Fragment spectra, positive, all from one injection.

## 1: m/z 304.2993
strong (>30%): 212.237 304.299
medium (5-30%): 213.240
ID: [M]+ of C21H38N: Benzododecinium, CCCCCCCCCCCC[N+](C)(C)Cc1ccccc1, or an isomer much like it. Class: Benzene and substituted derivatives. Eluted at 9.7 min.
Ranked candidates for C21H38N [M]+: 0.94 Benzododecinium, CCCCCCCCCCCC[N+](C)(C)Cc1ccccc1; 0.06 none of these
Fragment ions: 212.237 = C14H30N+ (loss of C7H8); 304.299 = C21H38N+ (precursor)

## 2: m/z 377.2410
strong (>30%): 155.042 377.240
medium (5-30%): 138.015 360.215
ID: Likely formula C19H34N2O4 ([M+Na]+, ion C19H34N2NaO4+). Class: Carboxylic acids and derivatives. Eluted at 9.8 min.
Fragment ions: 138.015 = C4H5NNaO3+; 360.215 = C19H31NNaO4+ (loss of NH3); 377.240 = C19H34N2NaO4+ (precursor)

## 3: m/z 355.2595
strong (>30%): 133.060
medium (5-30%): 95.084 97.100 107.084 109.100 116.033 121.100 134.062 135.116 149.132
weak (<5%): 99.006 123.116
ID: Likely formula C19H34N2O4 ([M+H]+, ion C19H35N2O4+). Class: Carboxylic acids and derivatives. Eluted at 9.8 min.
Fragment ions: 95.084 = C7H11+; 97.100 = C7H13+; 99.006 = C4H3O3+; 107.084 = C8H11+; 109.100 = C8H13+; 116.033 = C4H6NO3+; 121.100 = C9H13+; 123.116 = C9H15+; 133.060 = C4H9N2O3+; 135.116 = C10H15+; 149.132 = C11H17+

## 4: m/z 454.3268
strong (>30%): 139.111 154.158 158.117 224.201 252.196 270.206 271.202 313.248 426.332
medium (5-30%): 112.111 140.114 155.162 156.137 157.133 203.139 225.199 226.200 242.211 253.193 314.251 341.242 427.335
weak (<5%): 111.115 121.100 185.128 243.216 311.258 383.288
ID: Likely formula C24H43N3O5 ([M+H]+, ion C24H44N3O5+). Class: Peptidomimetics. Eluted at 9.9 min.
Fragment ions: 111.115 = C8H15+; 112.111 = C7H14N+; 121.100 = C9H13+; 139.111 = C9H15O+; 154.158 = C10H20N+; 156.137 = C9H18NO+; 157.133 = C8H17N2O+; 158.117 = C8H16NO2+; 185.128 = C9H17N2O2+; 203.139 = C9H19N2O3+; 224.201 = C14H26NO+; 242.211 = C14H28NO2+; 252.196 = C15H26NO2+; 270.206 = C15H28NO3+; 271.202 = C14H27N2O3+; 383.288 = C21H39N2O4+ (loss of C3H5NO); 426.332 = C23H44N3O4+ (loss of CO)

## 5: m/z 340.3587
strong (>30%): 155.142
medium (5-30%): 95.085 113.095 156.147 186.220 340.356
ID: Composition C22H46NO+; not identified further. Eluted at 10.0 min.
Fragment ions: 95.085 = C7H11+; 113.095 = C7H13O+; 155.142 = C10H19O+; 186.220 = C12H28N+; 340.356 = C22H46NO+ (precursor)

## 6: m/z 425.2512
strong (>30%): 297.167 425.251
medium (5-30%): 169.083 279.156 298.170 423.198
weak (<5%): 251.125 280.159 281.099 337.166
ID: No annotation. Eluted at 10.3 min.

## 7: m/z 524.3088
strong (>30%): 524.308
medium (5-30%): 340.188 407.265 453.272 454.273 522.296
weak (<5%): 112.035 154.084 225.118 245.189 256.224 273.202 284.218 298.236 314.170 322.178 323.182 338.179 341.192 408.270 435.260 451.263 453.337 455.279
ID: Likely formula C28H43N3O5 ([M+Na]+, ion C28H43N3NaO5+). Another ion of the same compound would help confirm this. Eluted at 10.4 min.
Fragment ions: 112.035 = C3H7NNaO2+; 225.118 = C9H18N2NaO3+; 245.189 = C17H25O+; 256.224 = C15H30NO2+; 273.202 = C15H29O4+; 338.179 = C18H25N3NaO2+; 524.308 = C28H43N3NaO5+ (precursor)

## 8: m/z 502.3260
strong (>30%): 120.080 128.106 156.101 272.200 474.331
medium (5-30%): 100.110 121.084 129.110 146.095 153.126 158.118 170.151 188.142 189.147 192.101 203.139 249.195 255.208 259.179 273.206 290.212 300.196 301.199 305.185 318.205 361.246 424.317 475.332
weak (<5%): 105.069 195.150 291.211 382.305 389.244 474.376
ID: Likely formula C28H43N3O5 ([M+H]+, ion C28H44N3O5+). Eluted at 10.4 min.
Fragment ions: 100.110 = C6H14N+; 105.069 = C8H9+; 128.106 = C7H14NO+; 146.095 = C10H12N+; 153.126 = C10H17O+; 156.101 = C8H14NO2+; 158.118 = C8H16NO2+; 170.151 = C10H20NO+; 188.142 = C13H18N+; 192.101 = C11H14NO2+; 203.139 = C9H19N2O3+; 249.195 = C15H25N2O+; 259.179 = C16H23N2O+; 272.200 = C18H26NO+; 290.212 = C18H28NO2+; 300.196 = C19H26NO2+; 305.185 = C17H25N2O3+; 318.205 = C19H28NO3+; 474.331 = C27H44N3O4+ (loss of CO)

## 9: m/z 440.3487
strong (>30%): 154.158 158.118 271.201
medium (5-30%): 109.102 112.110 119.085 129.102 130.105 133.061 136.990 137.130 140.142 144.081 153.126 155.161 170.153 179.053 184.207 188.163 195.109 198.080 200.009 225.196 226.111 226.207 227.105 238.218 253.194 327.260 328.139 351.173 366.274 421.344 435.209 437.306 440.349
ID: Composition C24H46N3O4+; not identified further. May be an in-source fragment. Eluted at 10.5 min.
Fragment ions: 109.102 = C8H13+; 112.110 = C7H14N+; 119.085 = C9H11+; 133.061 = C4H9N2O3+; 137.130 = C10H17+; 140.142 = C9H18N+; 144.081 = C10H10N+; 153.126 = C10H17O+; 154.158 = C10H20N+; 158.118 = C8H16NO2+; 170.153 = C10H20NO+; 184.207 = C12H26N+; 188.163 = C10H22NO2+; 195.109 = C10H15N2O2+; 225.196 = C13H25N2O+; 227.105 = C15H15O2+; 271.201 = C14H27N2O3+; 327.260 = C18H35N2O3+; 366.274 = C20H36N3O3+ (loss of C4H10O); 440.349 = C24H46N3O4+ (precursor)

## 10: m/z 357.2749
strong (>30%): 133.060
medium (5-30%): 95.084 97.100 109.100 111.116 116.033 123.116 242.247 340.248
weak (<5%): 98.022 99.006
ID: Likely formula C19H36N2O4 ([M+H]+, ion C19H37N2O4+). Class: Carboxylic acids and derivatives. Eluted at 10.6 min.
Fragment ions: 95.084 = C7H11+; 97.100 = C7H13+; 98.022 = C4H4NO2+; 99.006 = C4H3O3+; 109.100 = C8H13+; 111.116 = C8H15+; 116.033 = C4H6NO3+; 123.116 = C9H15+; 133.060 = C4H9N2O3+; 242.247 = C15H32NO+; 340.248 = C19H34NO4+ (loss of NH3)

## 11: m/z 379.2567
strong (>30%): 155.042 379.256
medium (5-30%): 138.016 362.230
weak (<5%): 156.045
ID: Composition C19H36N2NaO4+; not identified further. Eluted at 10.6 min.
Fragment ions: 362.230 = C19H33NNaO4+ (loss of NH3); 379.256 = C19H36N2NaO4+ (precursor)

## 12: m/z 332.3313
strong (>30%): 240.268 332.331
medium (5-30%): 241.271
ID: [M]+ of C23H42N: Benzyl-dimethyl-tetradecylammonium, CCCCCCCCCCCCCC[N+](C)(C)Cc1ccccc1, or an isomer much like it. Class: Benzene and substituted derivatives. Eluted at 10.6 min.
Ranked candidates for C23H42N [M]+: 0.93 Benzyl-dimethyl-tetradecylammonium, CCCCCCCCCCCCCC[N+](C)(C)Cc1ccccc1; 0.07 none of these
Fragment ions: 240.268 = C16H34N+ (loss of C7H8); 332.331 = C23H42N+ (precursor)

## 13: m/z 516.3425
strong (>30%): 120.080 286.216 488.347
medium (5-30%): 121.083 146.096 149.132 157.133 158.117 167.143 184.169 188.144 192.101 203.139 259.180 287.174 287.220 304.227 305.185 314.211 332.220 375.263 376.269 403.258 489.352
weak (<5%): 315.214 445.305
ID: Likely formula C29H45N3O5 ([M+H]+, ion C29H46N3O5+). Class: Peptidomimetics. Eluted at 10.8 min.
Fragment ions: 146.096 = C10H12N+; 149.132 = C11H17+; 157.133 = C8H17N2O+; 158.117 = C8H16NO2+; 167.143 = C11H19O+; 184.169 = C11H22NO+; 188.144 = C13H18N+; 192.101 = C11H14NO2+; 203.139 = C9H19N2O3+; 259.180 = C16H23N2O+; 286.216 = C19H28NO+; 287.174 = C17H23N2O2+; 304.227 = C19H30NO2+; 305.185 = C17H25N2O3+; 314.211 = C20H28NO2+; 332.220 = C20H30NO3+; 488.347 = C28H46N3O4+ (loss of CO)

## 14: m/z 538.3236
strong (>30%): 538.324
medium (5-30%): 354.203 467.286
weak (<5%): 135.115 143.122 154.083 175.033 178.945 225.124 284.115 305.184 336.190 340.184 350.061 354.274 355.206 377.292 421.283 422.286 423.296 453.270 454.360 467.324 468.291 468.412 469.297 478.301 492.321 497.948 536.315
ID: Likely formula C29H45N3O5 ([M+Na]+, ion C29H45N3NaO5+). Another ion of the same compound would help confirm this. Eluted at 10.8 min.
Fragment ions: 135.115 = C10H15+; 478.301 = C27H41N3NaO3+ (loss of C2H4O2); 492.321 = C28H43N3NaO3+ (loss of CH2O2); 538.324 = C29H45N3NaO5+ (precursor)

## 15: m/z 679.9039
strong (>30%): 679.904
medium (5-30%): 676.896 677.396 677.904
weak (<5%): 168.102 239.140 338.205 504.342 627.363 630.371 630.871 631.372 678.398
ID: Unassigned. Eluted at 11.0 min.

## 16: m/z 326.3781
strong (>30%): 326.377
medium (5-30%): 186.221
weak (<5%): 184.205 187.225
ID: [M]+ of C22H48N: Didecyl-dimethylammonium, CCCCCCCCCC[N+](C)(C)CCCCCCCCCC, or an isomer much like it. Eluted at 11.0 min.
Ranked candidates for C22H48N [M]+: 0.96 Didecyl-dimethylammonium, CCCCCCCCCC[N+](C)(C)CCCCCCCCCC; 0.04 none of these
Fragment ions: 184.205 = C12H26N+; 186.221 = C12H28N+; 326.377 = C22H48N+ (precursor)

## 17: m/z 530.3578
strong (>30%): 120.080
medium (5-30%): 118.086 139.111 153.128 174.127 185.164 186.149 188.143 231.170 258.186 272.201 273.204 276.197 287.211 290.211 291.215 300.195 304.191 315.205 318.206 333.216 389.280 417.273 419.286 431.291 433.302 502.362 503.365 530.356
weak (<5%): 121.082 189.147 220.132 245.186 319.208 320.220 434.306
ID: Likely formula C30H47N3O5 ([M+H]+, ion C30H48N3O5+). Class: Peptidomimetics. Eluted at 11.1 min.
Fragment ions: 118.086 = C5H12NO2+; 139.111 = C9H15O+; 153.128 = C10H17O+; 174.127 = C12H16N+; 185.164 = C10H21N2O+; 186.149 = C10H20NO2+; 188.143 = C13H18N+; 220.132 = C13H18NO2+; 258.186 = C17H24NO+; 272.201 = C18H26NO+; 287.211 = C18H27N2O+; 290.211 = C18H28NO2+; 300.195 = C19H26NO2+; 304.191 = C18H26NO3+; 315.205 = C19H27N2O2+; 318.206 = C19H28NO3+; 320.220 = C19H30NO3+; 333.216 = C19H29N2O3+; 433.302 = C25H41N2O4+ (loss of C5H7NO); 502.362 = C29H48N3O4+ (loss of CO); 530.356 = C30H48N3O5+ (precursor)

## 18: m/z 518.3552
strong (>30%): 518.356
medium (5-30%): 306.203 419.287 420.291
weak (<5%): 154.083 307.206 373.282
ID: Likely formula C27H49N3O5 ([M+Na]+, ion C27H49N3NaO5+). Eluted at 11.2 min.

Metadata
Species: Photorhabdus or Xenorhabdus
Mass spectrometer: impact
Preparation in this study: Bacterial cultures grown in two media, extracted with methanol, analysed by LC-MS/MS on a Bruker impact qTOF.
Method: Bruker impact qTOF LC-MS/MS
Material: bacterial culture extract
Extract: methanol
Dataset: PhotoXeno Thai screen
Tags: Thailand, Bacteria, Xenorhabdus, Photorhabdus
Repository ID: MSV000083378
